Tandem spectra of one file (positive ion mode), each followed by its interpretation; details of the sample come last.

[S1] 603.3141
86.060   9 "C4H8NO+" | 86.096   26 "C5H12N+" | 116.071   3 | 120.081   20 "C8H10N+"
127.087   12 "C6H11N2O+" | 132.066   12 "C5H10NO3+" | 143.082   5 "C6H11N2O2+" | 143.118   4
155.082   10 "C7H11N2O2+" | 159.113   1 | 166.087   2 | 167.082   2
171.077   15 "C7H11N2O3+" | 173.092   1 | 177.103   4 | 185.092   1
217.134   3 | 229.155   2 | 240.135   8 "C11H18N3O3+" | 263.139   100 "C14H19N2O3+"
268.130   14 "C12H18N3O4+" | 279.135   3 | 286.141   7 "C12H20N3O5+" | 302.150   2
314.151   2 | 320.161   17 "C16H22N3O4+" | 325.151   34 "C14H21N4O5+" | 387.204   2
399.223   1 | 417.214   17 "C21H29N4O5+ (C8H14N2O3 lost)" | 433.209   61 "C21H29N4O6+ (C8H14N2O2 lost)" | 447.224   2
472.220   2 | 603.323   1
What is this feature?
Ion C29H43N6O8+, likely [M+H]+ of C29H42N6O8; structure open. Observed at 262 s.

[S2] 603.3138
86.060   9 "C4H8NO+" | 86.096   3 | 110.071   1 | 116.071   3
120.081   5 "C8H10N+" | 127.087   16 "C6H11N2O+" | 132.065   1 | 143.081   6 "C6H11N2O2+"
143.118   5 "C7H15N2O+" | 155.081   10 "C7H11N2O2+" | 166.086   1 | 167.081   1
171.076   15 "C7H11N2O3+" | 173.092   1 | 189.087   2 | 217.134   3
263.139   100 "C14H19N2O3+" | 268.129   3 | 268.166   2 | 286.140   7 "C12H20N3O5+"
302.150   2 | 314.150   2 | 320.161   17 "C16H22N3O4+" | 387.203   2
415.198   1 | 417.213   9 "C21H29N4O5+ (C8H14N2O3 lost)" | 433.208   70 "C21H29N4O6+ (C8H14N2O2 lost)" | 444.260   1
447.224   1 | 472.252   1
What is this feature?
Ion C29H43N6O8+, likely [M+H]+ of C29H42N6O8; structure open. Observed at 266 s.

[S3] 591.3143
74.060   3 | 84.081   35 "C5H10N+" | 86.060   4 | 86.096   12 "C5H12N+"
101.107   6 "C5H13N2+" | 120.081   7 "C8H10N+" | 127.087   26 "C6H11N2O+" | 129.102   2
132.066   2 | 143.118   18 "C7H15N2O+" | 155.082   15 "C7H11N2O2+" | 166.087   2
171.113   4 "C8H15N2O2+" | 217.134   3 | 220.097   6 "C12H14NO3+" | 226.155   2
236.139   2 | 238.119   2 | 254.150   4 | 256.130   2
263.139   100 "C14H19N2O3+" | 272.161   3 | 283.177   3 | 302.150   8 "C16H20N3O3+"
311.172   9 "C14H23N4O4+" | 318.145   2 | 320.161   26 "C16H22N3O4+" | 329.183   2
365.219   2 | 401.135   3 | 403.198   2 | 421.209   10 "C20H29N4O6+ (C8H14N2O2 lost)"
444.257   2 | 501.233   6 "C25H33N4O7+ (C3H10N2O lost)" | 573.296   2 | 591.323   5
Best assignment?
Ion C28H43N6O8+, likely [M+H]+ of C28H42N6O8; structure open. Likely class: Polypeptides. Observed at 276 s.

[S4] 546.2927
72.081   7 "C4H10N+" | 84.081   5 "C5H10N+" | 86.060   42 "C4H8NO+" | 86.096   58 "C5H12N+"
103.123   4 | 116.070   34 "C5H10NO2+" | 120.081   49 "C8H10N+" | 127.086   6 "C6H11N2O+"
132.065   14 "C5H10NO3+" | 143.081   19 "C6H11N2O2+" | 143.118   7 "C7H15N2O+" | 155.081   4
171.076   100 "C7H11N2O3+" | 173.128   5 "C8H17N2O2+" | 187.108   5 "C8H15N2O3+" | 217.134   7 "C13H17N2O+"
229.155   14 "C11H21N2O3+" | 233.092   10 "C12H13N2O3+" | 233.128   38 "C13H17N2O2+" | 245.092   7 "C13H13N2O3+"
245.128   4 "C14H17N2O2+" | 256.165   30 "C12H22N3O3+" | 261.123   41 "C14H17N2O3+" | 263.139   5 "C14H19N2O3+"
284.161   78 "C13H22N3O4+" | 286.176   3 | 300.134   4 | 302.113   5 "C15H16N3O4+"
302.150   6 "C16H20N3O3+" | 318.145   83 "C16H20N3O4+" | 387.239   4 | 399.224   12 "C18H31N4O6+ (C9H9NO lost)"
403.234   84 "C21H31N4O4+ (C6H9NO3 lost)" | 416.098   7 | 431.229   52 "C22H31N4O5+ (C5H9NO2 lost)" | 546.291   19 "C27H40N5O7+ (precursor)"
Identity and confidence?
Ion C27H40N5O7+, likely [M+H]+ of C27H39N5O7; structure open. Observed at 271 s.

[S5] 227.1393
57.033   1 | 58.065   3 "C3H8N+ (C8H11NO3 lost)" | 68.049   46 "C4H6N+ (C7H13NO3 lost)" | 69.070   2 "C5H9+ (C6H10N2O3 lost)"
70.065   10 "C4H8N+ (C7H11NO3 lost)" | 72.044   5 "C3H6NO+ (C8H13NO2 lost)" | 79.054   2 | 80.049   2 "C5H6N+ (C6H13NO3 lost)"
86.060   66 "C4H8NO+ (C7H11NO2 lost)" | 86.096   100 "C5H12N+ (C6H7NO3 lost)" | 91.054   1 | 93.070   3 "C7H9+ (C4H10N2O3 lost)"
96.044   2 "C5H6NO+ (C6H13NO2 lost)" | 97.065   1 | 107.085   2 "C8H11+ (C3H8N2O3 lost)" | 109.065   2
113.071   1 | 114.055   18 "C5H8NO2+ (C6H11NO lost)" | 114.091   5 "C6H12NO+ (C5H7NO2 lost)" | 124.112   4 "C8H14N+ (C3H5NO3 lost)"
135.080   3 | 136.112   4 "C9H14N+ (C2H5NO3 lost)" | 153.091   13 | 153.139   8 "C9H17N2+ (C2H2O3 lost)"
168.175   1 | 181.134   5 "C10H17N2O+ (CH2O2 lost)" | 199.144   2 "C10H19N2O2+ (CO lost)" | 227.139   12 "C11H19N2O3+ (precursor)"
What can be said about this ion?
Formula C11H18N2O3, ion [M+H]+. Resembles cyclo(L-Leu-L-4-Hyp) (CC(C)CC1NC(=O)C2CC(O)CN2C1=O) but not peak for peak; possibly an isomer. Observed at 266 s.

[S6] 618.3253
84.081   18 "C5H10N+" | 86.060   12 "C4H8NO+" | 86.096   100 "C5H12N+" | 116.071   21 "C5H10NO2+"
120.081   56 "C8H10N+" | 126.128   27 "C8H16N+" | 127.087   20 "C6H11N2O+" | 130.065   12 "C9H8N+"
132.066   19 "C5H10NO3+" | 132.081   15 "C9H10N+" | 143.118   82 "C7H15N2O+" | 143.155   19 "C8H19N2+"
155.082   13 "C7H11N2O2+" | 159.092   61 "C10H11N2+" | 171.113   26 "C8H15N2O2+" | 187.087   19 "C11H11N2O+"
187.108   23 "C8H15N2O3+" | 217.134   39 "C13H17N2O+" | 225.161   11 "C12H21N2O2+" | 245.093   43
246.125   48 "C15H18O3+•" | 254.151   13 "C12H20N3O3+" | 262.120   34 "C15H18O4+•" | 263.140   16
270.182   23 | 274.120   74 "C16H18O4+•" | 281.114   13 | 282.117   12
312.173   12 "C20H24O3+•" | 339.167   14 "C15H23N4O5+" | 340.170   22 | 349.153   25
357.214   23 "C16H29N4O5+" | 390.182   11 | 560.283   26 "C26H38N7O7+ (C3H6O lost)" | 618.334   16
Annotation?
Ion C29H44N7O8+, likely [M+H]+ of C29H43N7O8; structure open. Observed at 271 s.

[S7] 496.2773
70.065   100 "C4H8N+" | 72.081   4 | 86.096   10 "C5H12N+" | 116.071   1
120.081   2 | 127.087   39 "C6H11N2O+" | 155.082   25 "C7H11N2O2+" | 159.092   1
169.134   13 "C9H17N2O+" | 173.092   1 | 183.149   14 "C10H19N2O+" | 197.129   5 "C10H17N2O2+"
197.165   1 | 211.144   4 | 215.139   67 "C10H19N2O3+" | 225.124   6 "C11H17N2O3+"
226.155   10 "C11H20N3O2+" | 229.155   25 "C11H21N2O3+" | 240.171   2 | 254.150   2
255.134   1 | 268.166   6 "C13H22N3O3+" | 272.161   25 "C12H22N3O4+" | 286.177   12 "C13H24N3O4+"
326.207   3 | 351.203   2 | 353.255   2 | 379.197   2
381.250   2 | 450.271   4 | 478.267   1
Annotation?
Ion C23H38N5O7+, likely [M+H]+ of C23H37N5O7; structure open. Likely class: Polypeptides. Observed at 275 s.

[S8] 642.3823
84.081   4 | 86.060   23 "C4H8NO+" | 86.096   16 "C5H12N+" | 127.087   16 "C6H11N2O+"
129.102   5 "C6H13N2O+" | 143.082   20 "C6H11N2O2+" | 143.118   16 "C7H15N2O+" | 155.081   9 "C7H11N2O2+"
159.092   4 | 171.077   95 "C7H11N2O3+" | 171.113   7 "C8H15N2O2+" | 188.071   6 "C11H10NO2+"
188.103   17 "C7H14N3O3+" | 203.139   7 "C9H19N2O3+" | 205.097   6 "C11H13N2O2+" | 215.140   5 "C10H19N2O3+"
228.135   4 | 229.155   4 | 242.150   20 "C11H20N3O3+" | 256.144   3
268.130   5 | 270.145   67 "C12H20N3O4+" | 286.177   5 | 302.150   100 "C16H20N3O3+"
313.187   14 | 327.167   7 "C14H23N4O5+" | 341.182   40 | 359.173   13 "C20H25NO5+•"
412.256   14 | 440.250   22 "C20H34N5O6+" | 454.267   3 | 456.224   4 "C22H34NO9+ (C7H18N6 lost)"
472.217   56 | 472.278   52 "C21H38N5O7+ (C8H14N2O2 lost)" | 483.291   6 | 511.286   8 "C23H39N6O7+ (C6H13NO2 lost)"
What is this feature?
Ion C29H52N7O9+, likely [M+H]+ of C29H51N7O9; structure open. Observed at 275 s.

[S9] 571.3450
86.060   22 "C4H8NO+" | 86.097   12 "C5H12N+" | 98.060   4 | 129.103   7 "C6H13N2O+"
132.066   4 "C5H10NO3+" | 143.082   21 "C6H11N2O2+" | 143.118   12 "C7H15N2O+" | 157.098   3
164.107   6 "C10H14NO+" | 171.077   100 "C7H11N2O3+" | 171.113   3 | 182.118   3
188.103   12 "C7H14N3O3+" | 200.129   7 "C10H18NO3+" | 211.181   2 | 218.139   4
225.160   2 | 229.155   8 "C11H21N2O3+" | 231.171   15 "C11H23N2O3+" | 242.150   19 "C11H20N3O3+"
261.160   17 "C15H21N2O2+" | 270.145   66 "C12H20N3O4+" | 279.171   6 "C15H23N2O3+" | 284.161   3
288.156   5 "C12H22N3O5+" | 289.155   4 "C16H21N2O3+" | 326.208   11 "C16H28N3O4+" | 327.166   5 "C14H23N4O5+"
327.203   2 | 341.182   5 "C15H25N4O5+" | 355.234   2 | 383.229   3
401.239   88 "C18H33N4O6+ (C8H14N2O2 lost)" | 412.255   11 "C19H34N5O5+ (C7H13NO3 lost)" | 440.250   14 "C20H34N5O6+ (C6H13NO2 lost)" | 517.300   5 "C22H41N6O8+ (C4H6 lost)"
What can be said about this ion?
Ion C26H47N6O8+, likely [M+H]+ of C26H46N6O8; structure open. Observed at 261 s.

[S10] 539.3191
72.081   2 | 86.096   19 "C5H12N+" | 113.071   2 | 127.087   17 "C6H11N2O+"
141.066   2 | 143.118   33 "C7H15N2O+" | 155.082   10 "C7H11N2O2+" | 155.118   2
169.061   1 | 171.113   5 "C8H15N2O2+" | 181.134   2 | 183.149   5 "C10H19N2O+"
197.129   2 | 207.113   1 | 209.128   1 | 215.140   1
227.103   2 | 229.155   100 "C11H21N2O3+" | 236.140   8 "C12H18N3O2+" | 238.119   3
254.150   14 "C12H20N3O3+" | 266.150   4 "C13H20N3O3+" | 268.165   1 | 283.177   1
284.125   4 | 286.177   17 "C13H24N3O4+" | 301.151   2 | 311.172   16 "C14H23N4O4+"
323.208   1 | 351.202   2 | 355.197   2 | 369.213   4 "C17H29N4O5+ (C8H14N2O2 lost)"
408.223   1 | 412.219   2 | 440.214   1 | 511.283   1
Annotation?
Ion C25H43N6O7+, likely [M+H]+ of C25H42N6O7; structure open. Observed at 264 s.

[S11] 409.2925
70.065   1 | 82.065   9 "C5H8N+" | 86.096   100 "C5H12N+" | 97.076   2
98.084   9 | 99.092   86 "C5H11N2+" | 124.087   2 "C6H10N3+" | 128.107   8 "C7H14NO+"
141.113   20 "C6H13N4+" | 151.098   2 | 156.102   2 "C8H14NO2+" | 167.154   5 "C10H19N2+"
178.123   1 | 195.149   13 "C11H19N2O+" | 212.176   15 "C11H22N3O+ (C9H15N3O2 lost)" | 237.171   1 "C12H21N4O+ (C8H16N2O2 lost)"
254.197   2 | 269.186   2 "C14H25N2O3+ (C6H12N4 lost)" | 367.270   10 "C19H35N4O3+ (CH2N2 lost)" | 409.292   41 "C20H37N6O3+ (precursor)"
What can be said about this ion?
Level 3: related to the [M+H]+ ion of leupeptin, CC(=O)NC(CC(C)C)C(=O)NC(CC(C)C)C(=O)NC(C=O)CCCN=C(N)N, with -H2O (-18.0106 Da). That gives C20H37N6O3+. Likely change: water lost: an anhydro form, or an in-source dehydration ion of the same compound. Observed at 269 s.

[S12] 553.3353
86.096   18 "C5H12N+" | 98.096   2 | 127.087   100 "C6H11N2O+" | 132.102   1
155.081   60 "C7H11N2O2+" | 169.133   2 | 183.149   12 "C10H19N2O+" | 195.149   3
200.139   1 | 211.144   2 | 212.103   5 "C9H14N3O3+" | 222.161   1
223.144   2 | 228.134   1 | 229.155   89 "C11H21N2O3+" | 240.171   6 "C12H22N3O2+"
250.155   14 "C13H20N3O2+" | 252.135   2 | 268.166   15 "C13H22N3O3+" | 269.151   3
280.167   1 | 286.177   50 "C13H24N3O4+" | 297.193   8 "C14H25N4O3+" | 309.157   3
325.188   15 "C15H25N4O4+" | 326.208   11 "C16H28N3O4+" | 337.188   2 | 394.246   4
399.261   4 | 422.241   9 "C20H32N5O5+ (C6H13NO2 lost)" | 440.252   1 | 496.314   3
507.327   1 | 535.324   2 | 553.335   26 "C26H45N6O7+ (precursor)"
Best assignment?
Ion C26H45N6O7+, likely [M+H]+ of C26H44N6O7; structure open. Observed at 268 s.

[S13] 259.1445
55.054   7 "C4H7+" | 70.065   10 "C4H8N+ (C11H11NO2 lost)" | 72.081   5 "C4H10N+ (C11H9NO2 lost)" | 74.024   12 "C2H4NO2+ (C13H15N lost)"
84.081   16 "C5H10N+ (C10H9NO2 lost)" | 118.065   22 "C8H8N+ (C7H11NO2 lost)" | 130.065   80 "C9H8N+ (C6H11NO2 lost)" | 130.086   12 "C6H12NO2+ (C9H7N lost)"
132.081   14 "C9H10N+ (C6H9NO2 lost)" | 143.073   9 | 144.081   77 "C10H10N+ (C5H9NO2 lost)" | 146.060   65 "C9H8NO+ (C6H11NO lost)"
154.065   8 "C11H8N+ (C4H11NO2 lost)" | 156.081   100 "C11H10N+ (C4H9NO2 lost)" | 157.089   13 "C11H11N+•" | 158.084   5
159.092   12 "C10H11N2+ (C5H8O2 lost)" | 167.073   29 "C12H9N+•" | 168.081   84 "C12H10N+ (C3H9NO2 lost)" | 169.089   9
170.060   5 "C11H8NO+ (C4H11NO lost)" | 170.097   19 "C12H12N+ (C3H7NO2 lost)" | 172.112   21 "C12H14N+ (C3H5NO2 lost)" | 181.089   12 "C13H11N+•"
182.097   94 "C13H12N+ (C2H7NO2 lost)" | 184.112   24 "C13H14N+ (C2H5NO2 lost)" | 185.071   7 "C11H9N2O+ (C4H10O lost)" | 185.120   26 "C13H15N+•"
186.128   65 "C13H16N+ (C2H3NO2 lost)" | 188.071   36 "C11H10NO2+ (C4H9N lost)" | 196.112   94 "C14H14N+ (CH5NO2 lost)" | 198.128   14 "C14H16N+ (CH3NO2 lost)"
200.107   27 "C13H14NO+ (C2H5NO lost)" | 224.107   9 "C15H14NO+ (H2O + NH3 lost)" | 242.118   75 "C15H16NO2+ (NH3 lost)" | 259.144   11 "C15H19N2O2+ (precursor)"
What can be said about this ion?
Ion C15H19N2O2+, likely [M+H]+ of C15H18N2O2; structure open. Observed at 269 s.
Candidates for C15H18N2O2 [M+H]+, with the chance of each: CCCC1NC(C(=O)O)Cc2c1[nH]c1ccccc21 0.29; CCC1(C)NC(C(=O)O)Cc2c1[nH]c1ccccc21 0.09; CC(C)C1NC(C(=O)O)Cc2c1[nH]c1ccccc21 0.05; something else 0.57

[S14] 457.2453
70.065   4 "C4H8N+" | 72.081   67 "C4H10N+" | 84.081   12 "C5H10N+" | 86.096   6 "C5H12N+"
89.107   23 "C4H13N2+" | 105.034   39 "C7H5O+" | 116.071   1 | 137.023   3
188.107   100 "C12H14NO+" | 201.123   4 "C9H17N2O3+" | 220.097   3 | 229.118   1
229.155   2 | 321.228   13 "C17H29N4O2+ (C7H4O3 lost)" | 369.145   8 "C20H21N2O5+ (C4H12N2 lost)" | 457.243   8 "C24H33N4O5+ (precursor)"
Which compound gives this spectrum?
Ion C24H33N4O5+, likely [M+H]+ of C24H32N4O5; structure open. Observed at 267 s.
Candidates for C24H32N4O5 [M+H]+, with the chance of each: NCCCCNC(=O)C(CCCCNC(=O)c1ccccc1)NC(=O)c1cccc(O)c1O (in silico) 0.16; something else 0.84

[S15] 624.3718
84.081   5 "C5H10N+" | 86.060   5 "C4H8NO+" | 86.096   17 "C5H12N+" | 115.086   7 "C5H11N2O+"
120.081   3 | 127.087   36 "C6H11N2O+" | 155.081   27 "C7H11N2O2+" | 169.134   3
172.108   5 "C7H14N3O2+" | 183.077   2 | 183.149   100 "C10H19N2O+" | 197.129   3
198.124   5 "C9H16N3O2+" | 211.144   6 "C11H19N2O2+" | 226.119   31 "C10H16N3O3+" | 229.155   84 "C11H21N2O3+"
240.171   13 "C12H22N3O2+" | 254.151   5 "C12H20N3O3+" | 255.145   5 | 268.166   14 "C13H22N3O3+"
283.141   11 "C12H19N4O4+" | 286.177   46 "C13H24N3O4+" | 294.181   2 | 311.208   55 "C15H27N4O3+"
323.209   4 | 325.188   3 | 339.202   26 | 350.219   7 "C17H28N5O3+"
351.202   4 | 368.229   32 | 378.213   5 | 396.225   47 "C18H30N5O5+"
409.244   3 | 493.278   3 | 496.312   23 "C24H42N5O6+ (C5H8N2O2 lost)" | 624.368   21 "C29H50N7O8+ (precursor)"
Identity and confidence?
Ion C29H50N7O8+, likely [M+H]+ of C29H49N7O8; structure open. Observed at 268 s.

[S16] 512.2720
70.065   1 | 86.060   7 "C4H8NO+" | 86.096   100 "C5H12N+" | 132.065   51 "C5H10NO3+"
143.118   2 | 169.097   1 | 211.108   21 "C10H15N2O3+" | 245.150   2
268.129   14 "C12H18N3O4+" | 353.218   8 | 381.214   8 "C18H29N4O5+ (C5H9NO3 lost)"
Best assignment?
Ion C23H38N5O8+, likely [M+H]+ of C23H37N5O8; structure open. Likely class: Polypeptides. Observed at 273 s.

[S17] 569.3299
86.060   14 "C4H8NO+" | 86.096   51 "C5H12N+" | 115.086   11 "C5H11N2O+" | 127.086   75 "C6H11N2O+"
132.065   48 "C5H10NO3+" | 143.081   12 "C6H11N2O2+" | 143.118   14 "C7H15N2O+" | 155.081   49 "C7H11N2O2+"
171.076   56 "C7H11N2O3+" | 172.108   18 "C7H14N3O2+" | 183.149   26 "C10H19N2O+" | 188.103   16 "C7H14N3O3+"
195.149   36 "C11H19N2O+" | 211.180   15 "C12H23N2O+" | 212.103   13 "C9H14N3O3+" | 223.144   24 "C12H19N2O2+"
229.155   13 "C11H21N2O3+" | 240.171   11 "C12H22N3O2+" | 245.150   10 "C11H21N2O4+" | 250.155   25 "C13H20N3O2+"
256.165   11 "C12H22N3O3+" | 268.166   33 "C13H22N3O3+" | 284.161   32 "C13H22N3O4+" | 296.197   11 "C15H26N3O3+"
297.192   19 "C14H25N4O3+" | 325.187   41 | 336.228   16 "C18H30N3O3+" | 341.182   11 "C15H25N4O5+"
393.250   10 | 399.224   18 "C18H31N4O6+ (C8H14N2O2 lost)" | 410.276   100 | 420.261   12
426.271   11 "C20H36N5O5+ (C6H9NO3 lost)" | 438.271   81 "C21H36N5O5+ (C5H9NO3 lost)" | 454.265   11 "C21H36N5O6+ (C5H9NO2 lost)" | 569.325   16 "C26H45N6O8+ (precursor)"
Best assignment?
Ion C26H45N6O8+, likely [M+H]+ of C26H44N6O8; structure open. Observed at 261 s.

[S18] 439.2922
69.070   4 | 70.065   77 "C4H8N+" | 72.081   18 "C4H10N+" | 84.081   3
86.096   51 "C5H12N+" | 98.060   2 | 110.071   2 | 116.071   100 "C5H10NO2+"
120.081   1 | 126.128   4 "C8H16N+" | 127.087   1 | 137.023   1
140.143   4 "C9H18N+" | 156.077   2 | 167.118   3 | 173.128   1
181.134   6 "C10H17N2O+" | 183.113   5 "C9H15N2O2+" | 183.149   39 "C10H19N2O+" | 197.129   2
197.165   8 "C11H21N2O+" | 209.128   2 | 211.144   24 "C11H19N2O2+" | 215.139   17 "C10H19N2O3+"
225.160   6 "C12H21N2O2+" | 229.155   40 "C11H21N2O3+" | 324.228   3 | 326.208   11 "C16H28N3O4+ (C6H11NO lost)"
439.291   3 "C22H39N4O5+ (precursor)"
Which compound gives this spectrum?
Ion C22H39N4O5+, likely [M+H]+ of C22H38N4O5; structure open. Observed at 272 s.

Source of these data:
Organism or sample type: Burkholderia
Mass spectrometer: Orbitrap ID-X
Run details: extract: butanol; method: Orbitrap ID-X LC-MS/MS; medium: 2S4G
Title: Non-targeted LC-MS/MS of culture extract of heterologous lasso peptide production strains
